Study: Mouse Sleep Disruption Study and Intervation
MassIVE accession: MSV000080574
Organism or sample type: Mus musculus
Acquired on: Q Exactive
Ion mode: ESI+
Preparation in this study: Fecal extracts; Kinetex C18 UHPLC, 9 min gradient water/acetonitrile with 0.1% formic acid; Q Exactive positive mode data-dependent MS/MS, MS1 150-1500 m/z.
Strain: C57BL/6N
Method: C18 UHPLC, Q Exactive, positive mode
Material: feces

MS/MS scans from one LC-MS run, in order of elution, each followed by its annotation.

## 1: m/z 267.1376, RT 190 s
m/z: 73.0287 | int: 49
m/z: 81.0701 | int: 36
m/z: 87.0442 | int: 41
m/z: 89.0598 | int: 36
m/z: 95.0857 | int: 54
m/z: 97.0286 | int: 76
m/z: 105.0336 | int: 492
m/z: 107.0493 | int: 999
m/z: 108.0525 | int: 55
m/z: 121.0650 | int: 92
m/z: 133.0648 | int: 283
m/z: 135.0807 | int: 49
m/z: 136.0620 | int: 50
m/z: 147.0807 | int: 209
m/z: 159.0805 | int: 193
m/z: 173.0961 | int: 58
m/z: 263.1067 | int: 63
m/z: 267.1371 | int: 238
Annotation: The ion is C18H19O2+.
Peak formulas, by exact mass: 73.0287 = C3H5O2+ | 87.0442 = C4H7O2+ | 95.0857 = C7H11+ | 97.0286 = C5H5O2+ | 105.0336 = C7H5O+ | 107.0493 = C7H7O+ | 121.0650 = C8H9O+ | 133.0648 = C9H9O+ | 135.0807 = C9H11O+ | 147.0807 = C10H11O+ | 159.0805 = C11H11O+ | 173.0961 = C12H13O+ loss of C6H6O | 267.1371 = C18H19O2+ precursor

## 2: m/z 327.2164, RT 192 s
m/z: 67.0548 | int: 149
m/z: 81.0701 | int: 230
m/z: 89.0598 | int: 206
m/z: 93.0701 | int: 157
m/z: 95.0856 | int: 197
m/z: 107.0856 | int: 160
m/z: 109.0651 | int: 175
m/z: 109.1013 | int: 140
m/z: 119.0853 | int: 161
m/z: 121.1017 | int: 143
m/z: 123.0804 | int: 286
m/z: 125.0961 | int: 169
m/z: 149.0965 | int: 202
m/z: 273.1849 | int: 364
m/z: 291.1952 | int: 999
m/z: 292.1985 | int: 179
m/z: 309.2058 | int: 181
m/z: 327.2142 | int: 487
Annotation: C18H31O5+; most likely C18H30O5 as [M+H]+. No structure assigned.
Peak formulas, by exact mass: 67.0548 = C5H7+ | 81.0701 = C6H9+ | 93.0701 = C7H9+ | 95.0856 = C7H11+ | 107.0856 = C8H11+ | 109.0651 = C7H9O+ | 109.1013 = C8H13+ | 119.0853 = C9H11+ | 121.1017 = C9H13+ | 123.0804 = C8H11O+ | 125.0961 = C8H13O+ | 149.0965 = C10H13O+ | 273.1849 = C18H25O2+ loss of 3 H2O | 291.1952 = C18H27O3+ loss of 2 H2O | 309.2058 = C18H29O4+ loss of H2O | 327.2142 = C18H31O5+ precursor

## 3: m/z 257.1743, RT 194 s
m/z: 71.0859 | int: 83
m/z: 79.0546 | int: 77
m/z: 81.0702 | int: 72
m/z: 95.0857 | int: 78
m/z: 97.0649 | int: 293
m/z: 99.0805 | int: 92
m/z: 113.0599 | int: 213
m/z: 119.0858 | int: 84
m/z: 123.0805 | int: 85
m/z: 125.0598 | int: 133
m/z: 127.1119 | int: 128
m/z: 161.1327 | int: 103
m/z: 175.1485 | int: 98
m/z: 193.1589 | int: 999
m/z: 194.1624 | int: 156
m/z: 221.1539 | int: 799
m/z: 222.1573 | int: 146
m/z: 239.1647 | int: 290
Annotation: The ion is C14H25O4+.
Peak formulas, by exact mass: 71.0859 = C5H11+ | 79.0546 = C6H7+ | 81.0702 = C6H9+ | 95.0857 = C7H11+ | 97.0649 = C6H9O+ | 99.0805 = C6H11O+ | 113.0599 = C6H9O2+ | 119.0858 = C9H11+ | 123.0805 = C8H11O+ | 125.0598 = C7H9O2+ | 127.1119 = C8H15O+ | 161.1327 = C12H17+ loss of C2H8O4 | 175.1485 = C13H19+ loss of CH6O4 | 193.1589 = C13H21O+ loss of CH2O2 + H2O | 221.1539 = C14H21O2+ loss of 2 H2O | 239.1647 = C14H23O3+ loss of H2O

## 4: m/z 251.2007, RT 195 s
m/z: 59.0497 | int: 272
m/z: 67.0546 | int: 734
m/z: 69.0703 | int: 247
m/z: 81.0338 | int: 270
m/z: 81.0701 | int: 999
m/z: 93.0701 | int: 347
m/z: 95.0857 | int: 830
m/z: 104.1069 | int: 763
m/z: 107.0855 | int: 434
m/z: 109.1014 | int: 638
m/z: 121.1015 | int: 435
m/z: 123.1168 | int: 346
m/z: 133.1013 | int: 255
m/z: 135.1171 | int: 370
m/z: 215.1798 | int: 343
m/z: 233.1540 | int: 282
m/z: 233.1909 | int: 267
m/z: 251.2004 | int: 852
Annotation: The ion is C16H27O2+.
Peak formulas, by exact mass: 59.0497 = C3H7O+ | 67.0546 = C5H7+ | 69.0703 = C5H9+ | 81.0338 = C5H5O+ | 81.0701 = C6H9+ | 93.0701 = C7H9+ | 95.0857 = C7H11+ | 107.0855 = C8H11+ | 109.1014 = C8H13+ | 121.1015 = C9H13+ | 123.1168 = C9H15+ | 133.1013 = C10H13+ | 135.1171 = C10H15+ | 215.1798 = C16H23+ loss of 2 H2O | 233.1909 = C16H25O+ loss of H2O | 251.2004 = C16H27O2+ precursor

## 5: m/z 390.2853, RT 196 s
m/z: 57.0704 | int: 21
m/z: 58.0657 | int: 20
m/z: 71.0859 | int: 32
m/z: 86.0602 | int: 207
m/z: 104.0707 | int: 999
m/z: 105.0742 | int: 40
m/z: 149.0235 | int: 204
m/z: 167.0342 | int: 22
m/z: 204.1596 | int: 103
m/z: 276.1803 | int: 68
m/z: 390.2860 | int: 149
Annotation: The ion is C20H40NO6+. This ion alone may not settle the call.
Peak formulas, by exact mass: 86.0602 = C4H8NO+ | 104.0707 = C4H10NO2+ | 149.0235 = C8H5O3+ | 204.1596 = C10H22NO3+ | 276.1803 = C13H26NO5+ | 390.2860 = C20H40NO6+ precursor

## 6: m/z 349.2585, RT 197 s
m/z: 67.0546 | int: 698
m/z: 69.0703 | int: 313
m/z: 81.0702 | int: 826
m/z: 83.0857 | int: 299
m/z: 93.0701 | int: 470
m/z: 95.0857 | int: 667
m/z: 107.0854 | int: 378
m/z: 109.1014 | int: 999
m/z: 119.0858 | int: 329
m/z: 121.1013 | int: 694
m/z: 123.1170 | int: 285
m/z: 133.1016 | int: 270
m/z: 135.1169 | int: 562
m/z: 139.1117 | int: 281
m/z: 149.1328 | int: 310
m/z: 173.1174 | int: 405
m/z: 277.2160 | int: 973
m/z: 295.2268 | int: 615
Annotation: Level 3: related to FA 18:1;O2, with +H2O2 (+34.0055 Da). So [M+H]+ of C18H36O6. Treat the relationship as a lead only.
Peak formulas, by exact mass: 67.0546 = C5H7+ | 69.0703 = C5H9+ | 81.0702 = C6H9+ | 83.0857 = C6H11+ | 93.0701 = C7H9+ | 95.0857 = C7H11+ | 107.0854 = C8H11+ | 109.1014 = C8H13+ | 119.0858 = C9H11+ | 121.1013 = C9H13+ | 123.1170 = C9H15+ | 135.1169 = C10H15+ | 139.1117 = C9H15O+ | 149.1328 = C11H17+ | 173.1174 = C9H17O3+ | 295.2268 = C18H31O3+ loss of 3 H2O

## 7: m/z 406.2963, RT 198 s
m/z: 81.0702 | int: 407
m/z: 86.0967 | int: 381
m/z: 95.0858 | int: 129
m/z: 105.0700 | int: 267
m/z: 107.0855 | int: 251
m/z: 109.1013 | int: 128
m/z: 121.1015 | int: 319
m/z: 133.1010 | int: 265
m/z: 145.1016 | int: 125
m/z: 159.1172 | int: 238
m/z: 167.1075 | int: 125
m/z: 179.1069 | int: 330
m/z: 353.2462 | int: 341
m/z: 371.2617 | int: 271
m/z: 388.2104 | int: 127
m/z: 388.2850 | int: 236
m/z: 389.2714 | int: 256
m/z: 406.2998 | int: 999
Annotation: No confident match or formula.

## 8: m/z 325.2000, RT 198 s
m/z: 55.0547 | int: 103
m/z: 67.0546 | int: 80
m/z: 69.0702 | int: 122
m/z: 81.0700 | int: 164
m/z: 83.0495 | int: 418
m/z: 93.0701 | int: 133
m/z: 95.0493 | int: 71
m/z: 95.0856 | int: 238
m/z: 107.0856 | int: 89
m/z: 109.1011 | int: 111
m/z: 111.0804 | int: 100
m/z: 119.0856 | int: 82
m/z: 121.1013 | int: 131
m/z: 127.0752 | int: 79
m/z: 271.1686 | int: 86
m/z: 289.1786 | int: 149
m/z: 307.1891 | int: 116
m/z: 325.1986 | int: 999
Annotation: Unassigned.

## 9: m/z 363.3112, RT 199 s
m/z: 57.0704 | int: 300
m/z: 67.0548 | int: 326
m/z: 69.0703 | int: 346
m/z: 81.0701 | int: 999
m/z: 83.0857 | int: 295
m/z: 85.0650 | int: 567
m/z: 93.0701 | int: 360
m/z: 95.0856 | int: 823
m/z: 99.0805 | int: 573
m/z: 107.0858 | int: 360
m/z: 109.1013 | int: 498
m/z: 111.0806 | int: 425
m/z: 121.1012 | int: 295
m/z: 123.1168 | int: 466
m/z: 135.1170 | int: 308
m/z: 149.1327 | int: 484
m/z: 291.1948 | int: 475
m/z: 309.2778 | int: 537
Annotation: C20H43O5+; most likely C20H42O5 as [M+H]+. No structure assigned.
Peak formulas, by exact mass: 57.0704 = C4H9+ | 67.0548 = C5H7+ | 69.0703 = C5H9+ | 81.0701 = C6H9+ | 83.0857 = C6H11+ | 85.0650 = C5H9O+ | 93.0701 = C7H9+ | 95.0856 = C7H11+ | 99.0805 = C6H11O+ | 107.0858 = C8H11+ | 109.1013 = C8H13+ | 111.0806 = C7H11O+ | 121.1012 = C9H13+ | 123.1168 = C9H15+ | 135.1170 = C10H15+ | 149.1327 = C11H17+ | 309.2778 = C20H37O2+ loss of 3 H2O

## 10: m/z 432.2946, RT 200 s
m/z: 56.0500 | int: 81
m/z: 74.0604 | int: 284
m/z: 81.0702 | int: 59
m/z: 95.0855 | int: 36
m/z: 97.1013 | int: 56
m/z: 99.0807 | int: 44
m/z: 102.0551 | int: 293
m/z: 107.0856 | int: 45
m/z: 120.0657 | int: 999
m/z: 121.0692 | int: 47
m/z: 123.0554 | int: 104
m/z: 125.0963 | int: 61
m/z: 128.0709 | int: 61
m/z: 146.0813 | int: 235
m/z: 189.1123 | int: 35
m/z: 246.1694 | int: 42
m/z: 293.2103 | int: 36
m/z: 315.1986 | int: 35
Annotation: C22H42NO7+ fits the precursor and fragments; [M+H]+ of C22H41NO7. Structure not assigned.
Peak formulas, by exact mass: 56.0500 = C3H6N+ | 74.0604 = C3H8NO+ | 81.0702 = C6H9+ | 97.1013 = C7H13+ | 99.0807 = C6H11O+ | 102.0551 = C4H8NO2+ | 107.0856 = C8H11+ | 120.0657 = C4H10NO3+ | 125.0963 = C8H13O+ | 128.0709 = C6H10NO2+ | 146.0813 = C6H12NO3+ | 246.1694 = C12H24NO4+

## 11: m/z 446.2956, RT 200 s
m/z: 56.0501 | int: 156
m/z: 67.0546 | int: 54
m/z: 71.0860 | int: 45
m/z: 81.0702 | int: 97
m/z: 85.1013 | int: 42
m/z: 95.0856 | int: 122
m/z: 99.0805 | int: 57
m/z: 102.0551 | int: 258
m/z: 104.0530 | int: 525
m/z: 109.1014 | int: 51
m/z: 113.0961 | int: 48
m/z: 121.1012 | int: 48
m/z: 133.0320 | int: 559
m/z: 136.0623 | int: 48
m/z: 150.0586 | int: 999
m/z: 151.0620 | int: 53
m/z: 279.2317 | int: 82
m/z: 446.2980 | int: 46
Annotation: C23H44NO5S+; most likely C23H43NO5S as [M+H]+. No structure assigned. Class: Carboxylic acids and derivatives.
Peak formulas, by exact mass: 56.0501 = C3H6N+ | 67.0546 = C5H7+ | 71.0860 = C5H11+ | 81.0702 = C6H9+ | 85.1013 = C6H13+ | 95.0856 = C7H11+ | 99.0805 = C6H11O+ | 102.0551 = C4H8NO2+ | 104.0530 = C4H10NS+ | 109.1014 = C8H13+ | 113.0961 = C7H13O+ | 121.1012 = C9H13+ | 133.0320 = C5H9O2S+ | 150.0586 = C5H12NO2S+ | 279.2317 = C18H31O2+ | 446.2980 = C23H44NO5S+ precursor

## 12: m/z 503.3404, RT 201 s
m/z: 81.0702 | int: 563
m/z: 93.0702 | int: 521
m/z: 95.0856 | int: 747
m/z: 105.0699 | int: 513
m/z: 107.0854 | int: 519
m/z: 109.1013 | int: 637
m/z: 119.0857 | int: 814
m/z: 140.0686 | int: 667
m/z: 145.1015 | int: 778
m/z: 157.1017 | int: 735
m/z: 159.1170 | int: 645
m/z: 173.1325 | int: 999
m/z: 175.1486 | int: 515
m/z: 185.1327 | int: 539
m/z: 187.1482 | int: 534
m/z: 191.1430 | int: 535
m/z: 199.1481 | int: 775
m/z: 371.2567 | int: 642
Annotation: C30H47O6+; most likely C30H46O6 as [M+H]+. No structure assigned.
Peak formulas, by exact mass: 81.0702 = C6H9+ | 93.0702 = C7H9+ | 95.0856 = C7H11+ | 105.0699 = C8H9+ | 107.0854 = C8H11+ | 109.1013 = C8H13+ | 119.0857 = C9H11+ | 145.1015 = C11H13+ | 157.1017 = C12H13+ | 159.1170 = C12H15+ | 173.1325 = C13H17+ | 175.1486 = C13H19+ | 185.1327 = C14H17+ | 187.1482 = C14H19+ | 191.1430 = C13H19O+ | 199.1481 = C15H19+ | 371.2567 = C24H35O3+

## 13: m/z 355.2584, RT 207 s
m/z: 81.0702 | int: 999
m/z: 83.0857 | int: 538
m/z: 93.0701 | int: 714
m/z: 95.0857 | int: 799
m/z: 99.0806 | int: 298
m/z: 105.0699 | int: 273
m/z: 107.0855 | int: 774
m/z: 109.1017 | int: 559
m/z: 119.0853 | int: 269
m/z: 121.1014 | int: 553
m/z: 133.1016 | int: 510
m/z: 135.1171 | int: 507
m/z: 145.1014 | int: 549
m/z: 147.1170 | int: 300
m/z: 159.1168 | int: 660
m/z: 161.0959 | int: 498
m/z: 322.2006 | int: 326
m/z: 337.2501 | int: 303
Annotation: Unassigned.

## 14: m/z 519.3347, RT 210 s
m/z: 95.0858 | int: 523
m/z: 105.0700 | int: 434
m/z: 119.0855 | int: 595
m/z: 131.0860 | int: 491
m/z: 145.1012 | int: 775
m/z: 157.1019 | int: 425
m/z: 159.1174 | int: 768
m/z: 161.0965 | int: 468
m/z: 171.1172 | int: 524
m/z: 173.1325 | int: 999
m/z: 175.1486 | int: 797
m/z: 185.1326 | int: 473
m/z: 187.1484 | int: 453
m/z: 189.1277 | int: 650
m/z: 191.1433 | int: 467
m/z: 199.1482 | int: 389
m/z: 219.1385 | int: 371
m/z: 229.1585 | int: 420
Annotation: C30H47O7+; most likely C30H46O7 as [M+H]+. No structure assigned.
Peak formulas, by exact mass: 95.0858 = C7H11+ | 105.0700 = C8H9+ | 119.0855 = C9H11+ | 131.0860 = C10H11+ | 145.1012 = C11H13+ | 157.1019 = C12H13+ | 159.1174 = C12H15+ | 161.0965 = C11H13O+ | 171.1172 = C13H15+ | 173.1325 = C13H17+ | 175.1486 = C13H19+ | 185.1326 = C14H17+ | 187.1484 = C14H19+ | 189.1277 = C13H17O+ | 191.1433 = C13H19O+ | 199.1482 = C15H19+ | 219.1385 = C14H19O2+ | 229.1585 = C16H21O+

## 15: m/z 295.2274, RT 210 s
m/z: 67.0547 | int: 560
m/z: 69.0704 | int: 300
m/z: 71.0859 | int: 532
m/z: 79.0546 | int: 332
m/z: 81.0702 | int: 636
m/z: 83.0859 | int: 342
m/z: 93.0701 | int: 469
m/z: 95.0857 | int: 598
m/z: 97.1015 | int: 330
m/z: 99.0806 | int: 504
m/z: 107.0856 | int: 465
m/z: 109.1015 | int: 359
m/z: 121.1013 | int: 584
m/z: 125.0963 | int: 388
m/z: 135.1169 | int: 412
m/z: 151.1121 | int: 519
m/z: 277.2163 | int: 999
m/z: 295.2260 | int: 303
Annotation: C18H30O3, seen as [M+H]+: FA 18:3;O. Class: fatty acid.
Peak formulas, by exact mass: 67.0547 = C5H7+ | 69.0704 = C5H9+ | 71.0859 = C5H11+ | 79.0546 = C6H7+ | 81.0702 = C6H9+ | 83.0859 = C6H11+ | 93.0701 = C7H9+ | 95.0857 = C7H11+ | 97.1015 = C7H13+ | 99.0806 = C6H11O+ | 107.0856 = C8H11+ | 109.1015 = C8H13+ | 121.1013 = C9H13+ | 125.0963 = C8H13O+ | 135.1169 = C10H15+ | 151.1121 = C10H15O+ | 277.2163 = C18H29O2+ loss of H2O | 295.2260 = C18H31O3+ precursor

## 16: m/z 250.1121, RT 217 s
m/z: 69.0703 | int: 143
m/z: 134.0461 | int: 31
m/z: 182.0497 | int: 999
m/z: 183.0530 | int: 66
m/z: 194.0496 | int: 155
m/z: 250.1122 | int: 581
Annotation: The ion is C11H16N5S+.
Peak formulas, by exact mass: 69.0703 = C5H9+ | 182.0497 = C6H8N5S+ loss of C5H8 | 194.0496 = C7H8N5S+ loss of C4H8 | 250.1122 = C11H16N5S+ precursor

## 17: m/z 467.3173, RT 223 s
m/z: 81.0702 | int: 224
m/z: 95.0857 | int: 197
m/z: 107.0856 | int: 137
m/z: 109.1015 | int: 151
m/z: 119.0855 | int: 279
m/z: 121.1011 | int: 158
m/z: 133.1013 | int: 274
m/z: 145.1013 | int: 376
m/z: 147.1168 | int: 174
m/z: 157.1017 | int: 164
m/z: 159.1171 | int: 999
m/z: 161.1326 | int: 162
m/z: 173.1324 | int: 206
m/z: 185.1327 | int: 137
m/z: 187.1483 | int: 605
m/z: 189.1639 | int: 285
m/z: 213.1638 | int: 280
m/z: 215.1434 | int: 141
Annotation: Ion formula probably C30H43O4+.
Peak formulas, by exact mass: 81.0702 = C6H9+ | 95.0857 = C7H11+ | 107.0856 = C8H11+ | 109.1015 = C8H13+ | 119.0855 = C9H11+ | 121.1011 = C9H13+ | 133.1013 = C10H13+ | 145.1013 = C11H13+ | 147.1168 = C11H15+ | 157.1017 = C12H13+ | 159.1171 = C12H15+ | 161.1326 = C12H17+ | 173.1324 = C13H17+ | 185.1327 = C14H17+ | 187.1483 = C14H19+ | 189.1639 = C14H21+ | 213.1638 = C16H21+ | 215.1434 = C15H19O+

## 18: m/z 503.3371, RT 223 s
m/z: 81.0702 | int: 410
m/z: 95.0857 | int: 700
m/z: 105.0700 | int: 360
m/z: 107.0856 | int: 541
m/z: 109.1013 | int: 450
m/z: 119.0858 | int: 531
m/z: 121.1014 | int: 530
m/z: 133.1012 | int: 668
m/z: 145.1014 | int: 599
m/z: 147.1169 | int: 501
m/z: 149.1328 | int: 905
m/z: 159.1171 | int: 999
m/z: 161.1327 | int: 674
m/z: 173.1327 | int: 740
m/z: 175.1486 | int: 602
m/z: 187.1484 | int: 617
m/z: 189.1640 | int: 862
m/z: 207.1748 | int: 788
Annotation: The ion is C30H47O6+. Class: Prenol lipids.
Peak formulas, by exact mass: 81.0702 = C6H9+ | 95.0857 = C7H11+ | 105.0700 = C8H9+ | 107.0856 = C8H11+ | 109.1013 = C8H13+ | 119.0858 = C9H11+ | 121.1014 = C9H13+ | 133.1012 = C10H13+ | 145.1014 = C11H13+ | 147.1169 = C11H15+ | 149.1328 = C11H17+ | 159.1171 = C12H15+ | 161.1327 = C12H17+ | 173.1327 = C13H17+ | 175.1486 = C13H19+ | 187.1484 = C14H19+ | 189.1640 = C14H21+ | 207.1748 = C14H23O+

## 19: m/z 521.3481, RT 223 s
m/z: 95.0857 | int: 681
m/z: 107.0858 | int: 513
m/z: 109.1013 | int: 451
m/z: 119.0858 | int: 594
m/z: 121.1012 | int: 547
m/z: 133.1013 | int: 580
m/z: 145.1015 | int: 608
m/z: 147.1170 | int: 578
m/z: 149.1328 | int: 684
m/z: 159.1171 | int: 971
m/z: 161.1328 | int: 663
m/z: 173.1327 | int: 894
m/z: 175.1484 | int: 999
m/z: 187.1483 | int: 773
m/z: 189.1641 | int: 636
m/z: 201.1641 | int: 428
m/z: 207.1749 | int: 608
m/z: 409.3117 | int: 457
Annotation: C30H49O7+; most likely C30H48O7 as [M+H]+. No structure assigned.
Peak formulas, by exact mass: 95.0857 = C7H11+ | 107.0858 = C8H11+ | 109.1013 = C8H13+ | 119.0858 = C9H11+ | 121.1012 = C9H13+ | 133.1013 = C10H13+ | 145.1015 = C11H13+ | 147.1170 = C11H15+ | 149.1328 = C11H17+ | 159.1171 = C12H15+ | 161.1328 = C12H17+ | 173.1327 = C13H17+ | 175.1484 = C13H19+ | 187.1483 = C14H19+ | 189.1641 = C14H21+ | 201.1641 = C15H21+ | 207.1749 = C14H23O+ | 409.3117 = C28H41O2+

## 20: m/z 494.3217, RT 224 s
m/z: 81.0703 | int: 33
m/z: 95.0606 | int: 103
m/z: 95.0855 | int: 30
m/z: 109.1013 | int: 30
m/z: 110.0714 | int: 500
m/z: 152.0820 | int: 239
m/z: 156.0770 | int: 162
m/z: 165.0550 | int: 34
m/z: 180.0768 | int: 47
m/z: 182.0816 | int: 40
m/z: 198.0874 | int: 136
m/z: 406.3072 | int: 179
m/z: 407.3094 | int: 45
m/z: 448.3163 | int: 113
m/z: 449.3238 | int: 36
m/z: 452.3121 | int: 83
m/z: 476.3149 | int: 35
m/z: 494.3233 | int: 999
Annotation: C26H44N3O6+; most likely C26H43N3O6 as [M+H]+. No structure assigned. Class: Carboxylic acids and derivatives.
Ranked candidates for C26H43N3O6 [M+H]+: CC(=O)N(C(=O)CCCCCCCCCCCCCCCCC(=O)O)C(Cc1cnc[nH]1)C(=O)O (in silico), p=0.17 | none of these, p=0.83
Peak formulas, by exact mass: 81.0703 = C6H9+ | 95.0606 = C5H7N2+ | 95.0855 = C7H11+ | 109.1013 = C8H13+ | 110.0714 = C5H8N3+ | 152.0820 = C7H10N3O+ | 156.0770 = C6H10N3O2+ | 165.0550 = C9H9O3+ | 180.0768 = C8H10N3O2+ | 182.0816 = C9H12NO3+ | 198.0874 = C8H12N3O3+ | 406.3072 = C23H40N3O3+ loss of C3H4O3 | 448.3163 = C25H42N3O4+ loss of CH2O2 | 452.3121 = C24H42N3O5+ loss of C2H2O | 476.3149 = C26H42N3O5+ loss of H2O | 494.3233 = C26H44N3O6+ precursor

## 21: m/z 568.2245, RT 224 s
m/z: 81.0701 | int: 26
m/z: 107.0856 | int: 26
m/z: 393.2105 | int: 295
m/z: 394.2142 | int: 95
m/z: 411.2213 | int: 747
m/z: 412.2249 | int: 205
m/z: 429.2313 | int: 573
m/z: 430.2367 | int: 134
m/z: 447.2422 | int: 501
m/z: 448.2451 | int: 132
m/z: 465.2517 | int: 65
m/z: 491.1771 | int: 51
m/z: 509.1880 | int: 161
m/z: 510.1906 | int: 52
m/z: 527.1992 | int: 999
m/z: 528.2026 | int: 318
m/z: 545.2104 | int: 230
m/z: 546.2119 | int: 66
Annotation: No annotation.

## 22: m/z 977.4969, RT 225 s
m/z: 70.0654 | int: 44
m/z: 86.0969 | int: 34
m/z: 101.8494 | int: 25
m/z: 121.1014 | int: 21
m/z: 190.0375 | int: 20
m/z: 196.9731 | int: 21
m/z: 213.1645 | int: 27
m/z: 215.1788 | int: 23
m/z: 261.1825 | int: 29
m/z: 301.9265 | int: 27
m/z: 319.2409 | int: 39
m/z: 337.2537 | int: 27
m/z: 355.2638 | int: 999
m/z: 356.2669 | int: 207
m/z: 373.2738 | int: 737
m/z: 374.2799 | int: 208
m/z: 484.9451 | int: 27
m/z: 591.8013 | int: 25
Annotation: The ion is C48H81O16S2+. Class: Steroids and steroid derivatives.
Ranked candidates for C24H40O8S [2M+H]+: Cholic acid 3-sulfate, CC(CCC(=O)O)C1CCC2C3C(O)CC4CC(OS(=O)(=O)O)CCC4(C)C3CC(O)C12C, p=0.13 | none of these, p=0.87
Peak formulas, by exact mass: 355.2638 = C24H35O2+ | 373.2738 = C24H37O3+

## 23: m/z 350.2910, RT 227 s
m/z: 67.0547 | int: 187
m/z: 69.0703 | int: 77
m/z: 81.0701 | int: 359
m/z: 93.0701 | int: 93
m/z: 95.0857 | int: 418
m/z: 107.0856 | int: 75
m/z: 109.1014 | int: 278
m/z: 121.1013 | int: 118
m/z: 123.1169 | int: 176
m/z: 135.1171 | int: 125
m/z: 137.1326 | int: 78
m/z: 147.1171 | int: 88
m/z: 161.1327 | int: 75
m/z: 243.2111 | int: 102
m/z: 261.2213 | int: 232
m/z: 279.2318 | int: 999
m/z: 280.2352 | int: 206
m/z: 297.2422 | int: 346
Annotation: C18H40NO5+; most likely C18H36O5 as [M+NH4]+. No structure assigned. Class: Fatty Acyls.
Ranked candidates for C18H36O5 [M+NH4]+: Isophloionolic acid, O=C(O)CCCCCCCC(O)C(O)CCCCCCCCO, p=0.19 | none of these, p=0.81
Peak formulas, by exact mass: 67.0547 = C5H7+ | 69.0703 = C5H9+ | 81.0701 = C6H9+ | 93.0701 = C7H9+ | 95.0857 = C7H11+ | 107.0856 = C8H11+ | 109.1014 = C8H13+ | 121.1013 = C9H13+ | 123.1169 = C9H15+ | 135.1171 = C10H15+ | 137.1326 = C10H17+ | 147.1171 = C11H15+ | 161.1327 = C12H17+ | 261.2213 = C18H29O+ loss of H11NO4 | 279.2318 = C18H31O2+ loss of H9NO3 | 297.2422 = C18H33O3+ loss of 2 H2O + NH3

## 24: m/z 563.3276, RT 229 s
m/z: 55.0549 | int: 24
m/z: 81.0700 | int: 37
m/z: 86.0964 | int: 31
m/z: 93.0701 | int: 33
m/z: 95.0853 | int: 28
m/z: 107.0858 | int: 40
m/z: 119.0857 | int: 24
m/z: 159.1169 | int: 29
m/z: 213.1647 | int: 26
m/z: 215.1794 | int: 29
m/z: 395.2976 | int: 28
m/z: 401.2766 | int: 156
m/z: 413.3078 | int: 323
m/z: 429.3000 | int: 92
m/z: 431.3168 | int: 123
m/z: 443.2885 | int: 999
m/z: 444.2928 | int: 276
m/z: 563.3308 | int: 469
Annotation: No confident match or formula.

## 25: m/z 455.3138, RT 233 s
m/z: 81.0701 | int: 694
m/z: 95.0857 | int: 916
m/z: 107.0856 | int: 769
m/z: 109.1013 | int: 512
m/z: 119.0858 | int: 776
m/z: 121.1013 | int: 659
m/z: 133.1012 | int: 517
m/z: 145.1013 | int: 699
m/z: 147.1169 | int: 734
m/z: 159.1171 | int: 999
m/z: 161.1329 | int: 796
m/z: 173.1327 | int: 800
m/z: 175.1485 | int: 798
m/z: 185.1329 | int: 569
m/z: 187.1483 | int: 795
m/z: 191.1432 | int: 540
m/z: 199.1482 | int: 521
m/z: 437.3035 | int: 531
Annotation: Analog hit: Asiatic Acid | CC1CCC2(C(=O)O)CCC3(C)C(=CCC4C5(C)CC(O)C(O)C(C)(CO)C5CCC43C)C2C1C | [M+H-H2O]+ | delta -16.0313 | -CH4. Ion formula C29H43O4+. The scaffold is a hypothesis.
Peak formulas, by exact mass: 81.0701 = C6H9+ | 95.0857 = C7H11+ | 107.0856 = C8H11+ | 109.1013 = C8H13+ | 119.0858 = C9H11+ | 121.1013 = C9H13+ | 133.1012 = C10H13+ | 145.1013 = C11H13+ | 147.1169 = C11H15+ | 159.1171 = C12H15+ | 161.1329 = C12H17+ | 173.1327 = C13H17+ | 175.1485 = C13H19+ | 185.1329 = C14H17+ | 187.1483 = C14H19+ | 191.1432 = C13H19O+ | 199.1482 = C15H19+ | 437.3035 = C29H41O3+ loss of H2O

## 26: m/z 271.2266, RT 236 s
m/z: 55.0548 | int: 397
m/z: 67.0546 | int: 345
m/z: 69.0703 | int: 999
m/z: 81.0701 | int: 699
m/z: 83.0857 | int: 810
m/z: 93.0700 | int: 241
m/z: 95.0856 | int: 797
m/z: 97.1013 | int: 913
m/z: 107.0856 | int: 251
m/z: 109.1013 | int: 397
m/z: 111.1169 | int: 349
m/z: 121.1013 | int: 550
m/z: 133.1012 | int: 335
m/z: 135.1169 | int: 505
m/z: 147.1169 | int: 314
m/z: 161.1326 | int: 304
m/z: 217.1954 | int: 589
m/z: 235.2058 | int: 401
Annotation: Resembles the [M+H]+ spectrum of 16-hydroxypalmitic acid (O=C(O)CCCCCCCCCCCCCCCO, m/z 273.2424); the precursor differs by -H2. Formula C16H30O3, [M+H]+. Suggests two fewer hydrogens (one more ring or double bond). The formula is firmer than the structure.
Peak formulas, by exact mass: 55.0548 = C4H7+ | 67.0546 = C5H7+ | 69.0703 = C5H9+ | 81.0701 = C6H9+ | 83.0857 = C6H11+ | 93.0700 = C7H9+ | 95.0856 = C7H11+ | 97.1013 = C7H13+ | 107.0856 = C8H11+ | 109.1013 = C8H13+ | 111.1169 = C8H15+ | 121.1013 = C9H13+ | 133.1012 = C10H13+ | 135.1169 = C10H15+ | 147.1169 = C11H15+ | 217.1954 = C16H25+ loss of 3 H2O | 235.2058 = C16H27O+ loss of 2 H2O

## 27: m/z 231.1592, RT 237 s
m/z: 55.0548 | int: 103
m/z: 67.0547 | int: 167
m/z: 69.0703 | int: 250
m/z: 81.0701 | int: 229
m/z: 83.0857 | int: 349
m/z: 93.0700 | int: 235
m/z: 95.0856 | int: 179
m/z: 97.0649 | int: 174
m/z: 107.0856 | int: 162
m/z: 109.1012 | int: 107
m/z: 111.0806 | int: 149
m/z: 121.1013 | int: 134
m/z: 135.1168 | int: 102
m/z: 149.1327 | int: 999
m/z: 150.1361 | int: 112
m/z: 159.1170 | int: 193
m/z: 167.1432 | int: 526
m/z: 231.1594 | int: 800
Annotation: C12H23O4+; most likely C12H22O4 as [M+H]+. No structure assigned. Class: Fatty Acyls.
Ranked candidates for C12H22O4 [M+H]+: Dodecanedioic acid, O=C(O)CCCCCCCCCCC(=O)O, p=0.40 | none of these, p=0.60
Peak formulas, by exact mass: 55.0548 = C4H7+ | 67.0547 = C5H7+ | 69.0703 = C5H9+ | 81.0701 = C6H9+ | 83.0857 = C6H11+ | 93.0700 = C7H9+ | 95.0856 = C7H11+ | 97.0649 = C6H9O+ | 107.0856 = C8H11+ | 109.1012 = C8H13+ | 111.0806 = C7H11O+ | 121.1013 = C9H13+ | 135.1168 = C10H15+ loss of C2H8O4 | 149.1327 = C11H17+ loss of CH6O4 | 159.1170 = C12H15+ loss of H8O4 | 167.1432 = C11H19O+ loss of CH2O2 + H2O | 231.1594 = C12H23O4+ precursor

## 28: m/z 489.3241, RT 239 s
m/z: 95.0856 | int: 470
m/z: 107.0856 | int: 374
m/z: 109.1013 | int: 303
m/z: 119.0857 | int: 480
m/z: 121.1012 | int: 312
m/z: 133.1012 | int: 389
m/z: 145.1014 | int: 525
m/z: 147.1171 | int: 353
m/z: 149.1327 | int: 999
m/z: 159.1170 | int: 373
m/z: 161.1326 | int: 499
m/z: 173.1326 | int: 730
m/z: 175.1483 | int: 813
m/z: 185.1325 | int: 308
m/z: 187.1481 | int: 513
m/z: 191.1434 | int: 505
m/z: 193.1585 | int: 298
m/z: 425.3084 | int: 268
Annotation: Level 3: related to the [M+H]+ ion of Bridgesigenin A, CC1(CO)CC2C3=CCC4C5(C)CCC(O)C(C)(C)C5CCC4(C)C3(C)C3CC2(CC1O)C(=O)O3, with +O -CH2 (+1.9793 Da). Ion C29H45O6+, neutral C29H44O6. The formula is firmer than the structure.
Peak formulas, by exact mass: 107.0856 = C8H11+ | 109.1013 = C8H13+ | 119.0857 = C9H11+ | 121.1012 = C9H13+ | 133.1012 = C10H13+ | 145.1014 = C11H13+ | 147.1171 = C11H15+ | 149.1327 = C11H17+ | 159.1170 = C12H15+ | 161.1326 = C12H17+ | 173.1326 = C13H17+ | 175.1483 = C13H19+ | 185.1325 = C14H17+ | 187.1481 = C14H19+ | 191.1434 = C13H19O+ | 193.1585 = C13H21O+ | 425.3084 = C28H41O3+ loss of CH2O2 + H2O

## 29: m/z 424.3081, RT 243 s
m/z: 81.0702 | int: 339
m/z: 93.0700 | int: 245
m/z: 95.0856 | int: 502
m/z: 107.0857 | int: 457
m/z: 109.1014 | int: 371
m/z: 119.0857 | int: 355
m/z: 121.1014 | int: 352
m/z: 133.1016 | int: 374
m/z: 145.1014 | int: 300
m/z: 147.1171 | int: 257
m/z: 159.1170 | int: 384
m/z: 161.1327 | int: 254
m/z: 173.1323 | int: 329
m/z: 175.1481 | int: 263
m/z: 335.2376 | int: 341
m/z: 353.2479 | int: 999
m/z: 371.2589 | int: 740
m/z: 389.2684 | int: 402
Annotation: Ion formula probably C24H42NO5+. Class: Steroids and steroid derivatives.
Peak formulas, by exact mass: 81.0702 = C6H9+ | 93.0700 = C7H9+ | 95.0856 = C7H11+ | 107.0857 = C8H11+ | 109.1014 = C8H13+ | 119.0857 = C9H11+ | 121.1014 = C9H13+ | 133.1016 = C10H13+ | 145.1014 = C11H13+ | 147.1171 = C11H15+ | 159.1170 = C12H15+ | 161.1327 = C12H17+ | 173.1323 = C13H17+ | 175.1481 = C13H19+ | 335.2376 = C24H31O+ loss of H11NO4 | 353.2479 = C24H33O2+ loss of H9NO3 | 371.2589 = C24H35O3+ loss of 2 H2O + NH3 | 389.2684 = C24H37O4+ loss of H2O + NH3
